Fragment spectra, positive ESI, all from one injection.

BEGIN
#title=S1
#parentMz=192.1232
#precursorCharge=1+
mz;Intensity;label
74.0607;6.3;C3H8NO+ (C5H10O3 lost)
85.0290;2.4;C4H5O2+ (C4H13NO2 lost)
98.0607;2.4;C5H8NO+ (C3H10O3 lost)
116.0711;2.5;C5H10NO2+ (C3H8O2 lost)
118.0866;13.7;C5H12NO2+ (C3H6O2 lost)
132.1022;4.0;C6H14NO2+ (C2H4O2 lost)
146.0814;2.6;C6H12NO3+ (C2H6O lost)
164.0707;2.8;
174.1127;8.5;C8H16NO3+ (H2O lost)
192.1232;100.0;C8H18NO4+ (precursor)
END
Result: Ion C8H18NO4+, likely [M+H]+ of C8H17NO4; structure open. It comes off at 0.8 min.

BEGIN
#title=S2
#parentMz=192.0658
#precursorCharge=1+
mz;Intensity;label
136.0760;0.7;C8H10NO+ (C2O2 lost)
146.0603;1.5;C9H8NO+ (CH2O2 lost)
148.0761;0.7;C9H10NO+ (CO2 lost)
150.0552;2.6;C8H8NO2+ (C2H2O lost)
164.0345;0.8;C8H6NO3+ (C2H4 lost)
164.0708;15.9;C9H10NO2+ (CO lost)
164.1077;0.8;
174.0553;3.3;C10H8NO2+ (H2O lost)
174.0916;0.6;
192.0659;100.0;C10H10NO3+ (precursor)
END
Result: Ion formula C10H10NO3+; adduct and structure open. It comes off at 1.4 min.

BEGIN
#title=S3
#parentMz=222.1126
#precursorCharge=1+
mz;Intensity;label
58.0659;6.8;C3H8N+ (C9H8O3 lost)
119.0494;17.0;C8H7O+ (C4H9NO2 lost)
135.0441;2.2;C8H7O2+ (C4H9NO lost)
163.0393;11.4;C9H7O3+ (C3H9N lost)
178.1229;27.4;C11H16NO+ (CO2 lost)
198.9009;6.6;
216.8918;16.1;
216.9115;6.2;
216.9434;5.6;
222.1124;100.0;C12H16NO3+ (precursor)
END
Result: Ion formula C12H16NO3+; adduct and structure open. It comes off at 0.3 min.

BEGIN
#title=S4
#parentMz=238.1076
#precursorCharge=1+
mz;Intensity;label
124.0396;2.5;C6H6NO2+ (C6H10O2 lost)
166.0862;3.0;C9H12NO2+ (C3H4O2 lost)
178.0502;4.1;C9H8NO3+ (C3H8O lost)
192.0657;9.8;C10H10NO3+ (C2H6O lost)
192.1019;7.8;C11H14NO2+ (CH2O2 lost)
194.0811;2.9;C10H12NO3+ (C2H4O lost)
210.0757;5.7;
220.0607;9.1;
220.0969;24.3;C12H14NO3+ (H2O lost)
238.1072;100.0;C12H16NO4+ (precursor)
END
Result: Ion formula C12H16NO4+; adduct and structure open. It comes off at 1.8 min.

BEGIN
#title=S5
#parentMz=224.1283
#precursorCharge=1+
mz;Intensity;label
93.0705;7.9;C7H9+ (C5H9NO3 lost)
121.0652;8.1;C8H9O+ (C4H9NO2 lost)
165.0549;25.4;C9H9O3+ (C3H9N lost)
178.0502;7.4;
178.0726;19.7;
178.0865;11.8;C10H12NO2+ (C2H6O lost)
196.0969;7.5;C10H14NO3+ (C2H4 lost)
206.0452;8.0;
206.0814;19.7;
224.1282;100.0;C12H18NO3+ (precursor)
END
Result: Ion formula C12H18NO3+; adduct and structure open. It comes off at 1.3 min.

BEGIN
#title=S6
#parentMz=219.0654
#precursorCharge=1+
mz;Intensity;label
145.0649;8.7;C10H9O+ (C2H2O3 lost)
163.0755;10.5;C10H11O2+ (C2O2 lost)
173.0599;20.1;C11H9O2+ (CH2O2 lost)
173.0961;10.4;
177.0547;7.9;C10H9O3+ (C2H2O lost)
191.0341;15.7;C10H7O4+ (C2H4 lost)
191.0706;21.7;C11H11O3+ (CO lost)
201.0546;13.9;C12H9O3+ (H2O lost)
203.1432;11.1;
219.0653;100.0;C12H11O4+ (precursor)
END
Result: Ion formula C12H11O4+; adduct and structure open. It comes off at 2.5 min.

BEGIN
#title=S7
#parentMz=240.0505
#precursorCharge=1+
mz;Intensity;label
124.0396;2.7;C6H6NO2+ (C4H4O4 lost)
154.0500;2.8;C7H8NO3+ (C3H2O3 lost)
168.0293;10.1;C7H6NO4+ (C3H4O2 lost)
178.0499;2.7;C9H8NO3+ (CH2O3 lost)
182.0449;5.8;C8H8NO4+ (C2H2O2 lost)
194.0450;2.0;C9H8NO4+ (CH2O2 lost)
194.0815;2.2;
196.0605;13.1;C9H10NO4+ (CO2 lost)
222.0398;3.4;C10H8NO5+ (H2O lost)
240.0504;100.0;C10H10NO6+ (precursor)
END
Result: Ion formula C10H10NO6+; adduct and structure open. It comes off at 0.8 min.

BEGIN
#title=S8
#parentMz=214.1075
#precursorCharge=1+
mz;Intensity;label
69.0342;10.1;C4H5O+ (C6H11NO3 lost)
100.0762;9.3;C5H10NO+ (C5H6O3 lost)
110.0605;6.3;C6H8NO+ (C4H8O3 lost)
111.0444;4.6;C6H7O2+ (C4H9NO2 lost)
128.0709;45.3;C6H10NO2+ (C4H6O2 lost)
150.0914;4.0;C9H12NO+ (CH2O2 + H2O lost)
154.0863;9.8;C8H12NO2+ (C2H4O2 lost)
168.1020;33.1;C9H14NO2+ (CH2O2 lost)
196.0971;5.9;C10H14NO3+ (H2O lost)
214.1075;100.0;C10H16NO4+ (precursor)
END
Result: Ion formula C10H16NO4+; adduct and structure open. It comes off at 1.6 min.

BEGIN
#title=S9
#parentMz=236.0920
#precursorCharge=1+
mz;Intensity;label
164.0709;1.6;C9H10NO2+ (C3H4O2 lost)
190.0500;2.7;C10H8NO3+ (C2H6O lost)
190.0864;2.6;C11H12NO2+ (CH2O2 lost)
192.0657;2.0;C10H10NO3+ (C2H4O lost)
192.1021;3.0;C11H14NO2+ (CO2 lost)
208.0607;3.2;C10H10NO4+ (C2H4 lost)
208.0970;1.0;C11H14NO3+ (CO lost)
218.0448;2.4;
218.0813;3.1;C12H12NO3+ (H2O lost)
236.0920;100.0;C12H14NO4+ (precursor)
END
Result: Ion formula C12H14NO4+; adduct and structure open. It comes off at 0.9 min.

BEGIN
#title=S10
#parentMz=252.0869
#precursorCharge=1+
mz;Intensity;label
180.0658;2.1;C9H10NO3+ (C3H4O2 lost)
190.0863;2.3;C11H12NO2+ (CH2O3 lost)
192.0656;2.6;C10H10NO3+ (C2H4O2 lost)
206.0448;2.3;C10H8NO4+ (C2H6O lost)
206.0812;3.4;C11H12NO3+ (CH2O2 lost)
208.0607;3.1;C10H10NO4+ (C2H4O lost)
208.0971;4.1;C11H14NO3+ (CO2 lost)
234.0397;1.9;
234.0761;6.0;C12H12NO4+ (H2O lost)
252.0866;100.0;C12H14NO5+ (precursor)
END
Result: Ion formula C12H14NO5+; adduct and structure open. It comes off at 0.8 min.

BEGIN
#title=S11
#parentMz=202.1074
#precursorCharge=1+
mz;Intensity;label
86.0606;3.8;C4H8NO+ (C5H8O3 lost)
110.0605;3.1;C6H8NO+ (C3H8O3 lost)
128.0708;18.2;C6H10NO2+ (C3H6O2 lost)
138.0551;3.6;C7H8NO2+ (C2H8O2 lost)
142.0864;9.1;C7H12NO2+ (C2H4O2 lost)
156.0655;5.9;C7H10NO3+ (C2H6O lost)
156.1021;6.0;C8H14NO2+ (CH2O2 lost)
184.0607;3.6;
184.0970;6.0;C9H14NO3+ (H2O lost)
202.1074;100.0;C9H16NO4+ (precursor)
END
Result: Ion formula C9H16NO4+; adduct and structure open. It comes off at 0.8 min.

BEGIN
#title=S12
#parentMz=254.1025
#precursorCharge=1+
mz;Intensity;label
180.0655;4.1;C9H10NO3+ (C3H6O2 lost)
190.0862;5.2;C11H12NO2+ (CH2O2 + H2O lost)
194.0811;4.8;C10H12NO3+ (C2H4O2 lost)
208.0605;11.2;C10H10NO4+ (C2H6O lost)
208.0970;10.0;C11H14NO3+ (CH2O2 lost)
236.0554;16.3;
236.0918;29.6;C12H14NO4+ (H2O lost)
236.1284;4.8;
248.9915;7.9;
254.1019;100.0;C12H16NO5+ (precursor)
END
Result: Ion formula C12H16NO5+; adduct and structure open. It comes off at 1.5 min.

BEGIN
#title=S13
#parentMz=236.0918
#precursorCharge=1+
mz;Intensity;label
164.0707;1.6;C9H10NO2+ (C3H4O2 lost)
190.0500;4.0;C10H8NO3+ (C2H6O lost)
190.0863;5.4;C11H12NO2+ (CH2O2 lost)
192.0658;2.9;C10H10NO3+ (C2H4O lost)
192.1021;4.5;C11H14NO2+ (CO2 lost)
208.0606;3.6;C10H10NO4+ (C2H4 lost)
208.0971;2.2;C11H14NO3+ (CO lost)
218.0448;2.5;
218.0814;7.0;C12H12NO3+ (H2O lost)
236.0918;100.0;C12H14NO4+ (precursor)
END
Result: Ion formula C12H14NO4+; adduct and structure open. It comes off at 1.3 min.

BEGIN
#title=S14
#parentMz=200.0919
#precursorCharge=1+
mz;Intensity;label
94.0657;4.8;C6H8N+ (C3H6O4 lost)
108.0812;5.6;C7H10N+ (C2H4O4 lost)
136.0759;6.9;C8H10NO+ (CH2O2 + H2O lost)
140.0707;9.1;C7H10NO2+ (C2H4O2 lost)
154.0501;5.9;C7H8NO3+ (C2H6O lost)
154.0864;26.7;C8H12NO2+ (CH2O2 lost)
182.0813;14.5;C9H12NO3+ (H2O lost)
182.0924;4.2;
182.1177;5.6;
200.0919;100.0;C9H14NO4+ (precursor)
END
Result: Ion formula C9H14NO4+; adduct and structure open. It comes off at 1.0 min.

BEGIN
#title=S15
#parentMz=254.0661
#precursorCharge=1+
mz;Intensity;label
138.0551;3.5;C7H8NO2+ (C4H4O4 lost)
182.0451;6.3;C8H8NO4+ (C3H4O2 lost)
192.0657;4.7;C10H10NO3+ (CH2O3 lost)
194.0814;4.2;
208.0604;7.4;C10H10NO4+ (CH2O2 lost)
208.0970;5.5;
210.0764;12.3;C10H12NO4+ (CO2 lost)
236.0555;6.0;C11H10NO5+ (H2O lost)
236.0917;6.7;
254.0659;100.0;C11H12NO6+ (precursor)
END
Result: Ion formula C11H12NO6+; adduct and structure open. It comes off at 0.8 min.

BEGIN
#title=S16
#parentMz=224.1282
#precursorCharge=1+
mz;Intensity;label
58.0659;4.8;C3H8N+ (C9H10O3 lost)
60.0815;3.1;C3H10N+ (C9H8O3 lost)
79.0548;4.0;C6H7+ (C6H11NO3 lost)
93.0704;12.7;C7H9+ (C5H9NO3 lost)
121.0650;12.4;C8H9O+ (C4H9NO2 lost)
165.0547;30.6;C9H9O3+ (C3H9N lost)
183.9246;1.4;
185.9400;1.1;
218.9071;1.4;
224.1282;100.0;C12H18NO3+ (precursor)
END
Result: Ion formula C12H18NO3+; adduct and structure open. It comes off at 0.3 min.
Possible structures for C12H18NO3 [M]+ (probability): tyrosine betaine, C[N+](C)(C)C(Cc1ccc(O)cc1)C(=O)O 0.10; C[N+](C)(C)CC(OC(=O)O)c1ccccc1 (in silico) 0.05; something else 0.85

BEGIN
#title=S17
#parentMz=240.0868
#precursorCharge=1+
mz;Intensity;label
164.0707;8.5;C9H10NO2+ (C2H4O3 lost)
180.0657;3.7;C9H10NO3+ (C2H4O2 lost)
194.0450;5.6;C9H8NO4+ (C2H6O lost)
194.0814;10.8;C10H12NO3+ (CH2O2 lost)
194.1176;3.8;
196.0606;2.9;C9H10NO4+ (C2H4O lost)
222.0397;4.3;
222.0763;11.8;C11H12NO4+ (H2O lost)
222.1127;3.8;
240.0867;100.0;C11H14NO5+ (precursor)
END
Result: Ion formula C11H14NO5+; adduct and structure open. It comes off at 1.1 min.

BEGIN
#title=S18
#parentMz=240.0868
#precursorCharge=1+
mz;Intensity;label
140.0343;4.7;C6H6NO3+ (C5H8O2 lost)
176.0708;3.9;C10H10NO2+ (CH2O2 + H2O lost)
180.0658;5.7;C9H10NO3+ (C2H4O2 lost)
180.1020;3.8;
194.0450;4.7;C9H8NO4+ (C2H6O lost)
194.0814;14.5;C10H12NO3+ (CH2O2 lost)
194.1179;7.3;
222.0761;22.5;C11H12NO4+ (H2O lost)
222.1125;8.6;
240.0869;100.0;C11H14NO5+ (precursor)
END
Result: Ion C11H14NO5+, likely [M+H]+ of C11H13NO5; structure open. It comes off at 1.6 min.

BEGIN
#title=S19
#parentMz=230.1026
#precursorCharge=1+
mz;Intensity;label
152.0708;4.0;C8H10NO2+ (C2H6O3 lost)
166.0864;8.0;C9H12NO2+ (CH2O2 + H2O lost)
170.0814;5.9;C8H12NO3+ (C2H4O2 lost)
184.0609;5.0;C8H10NO4+ (C2H6O lost)
184.0969;13.8;C9H14NO3+ (CH2O2 lost)
194.0816;4.2;C10H12NO3+ (2 H2O lost)
202.0498;4.3;
212.0921;13.2;C10H14NO4+ (H2O lost)
212.1281;4.0;
230.1023;100.0;C10H16NO5+ (precursor)
END
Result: Ion formula C10H16NO5+; adduct and structure open. It comes off at 1.0 min.

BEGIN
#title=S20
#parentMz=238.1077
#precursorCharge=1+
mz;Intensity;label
138.0552;4.4;C7H8NO2+ (C5H8O2 lost)
164.0710;1.8;C9H10NO2+ (C3H6O2 lost)
178.0501;2.4;C9H8NO3+ (C3H8O lost)
192.0657;7.2;C10H10NO3+ (C2H6O lost)
192.1021;4.6;C11H14NO2+ (CH2O2 lost)
194.0814;1.9;C10H12NO3+ (C2H4O lost)
210.0765;3.0;C10H12NO4+ (C2H4 lost)
220.0608;6.8;
220.0971;10.8;C12H14NO3+ (H2O lost)
238.1075;100.0;C12H16NO4+ (precursor)
END
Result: Ion formula C12H16NO4+; adduct and structure open. It comes off at 1.4 min.

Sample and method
MS platform: Orbitrap QExactive HF
Preparation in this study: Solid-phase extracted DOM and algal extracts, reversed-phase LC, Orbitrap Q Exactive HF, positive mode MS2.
Run type: standard
Material: Suwannee River NOM reference standard
Title: DOM Interlab-LCMS 2021 - lab15
Keywords: DOM, Interlab Study
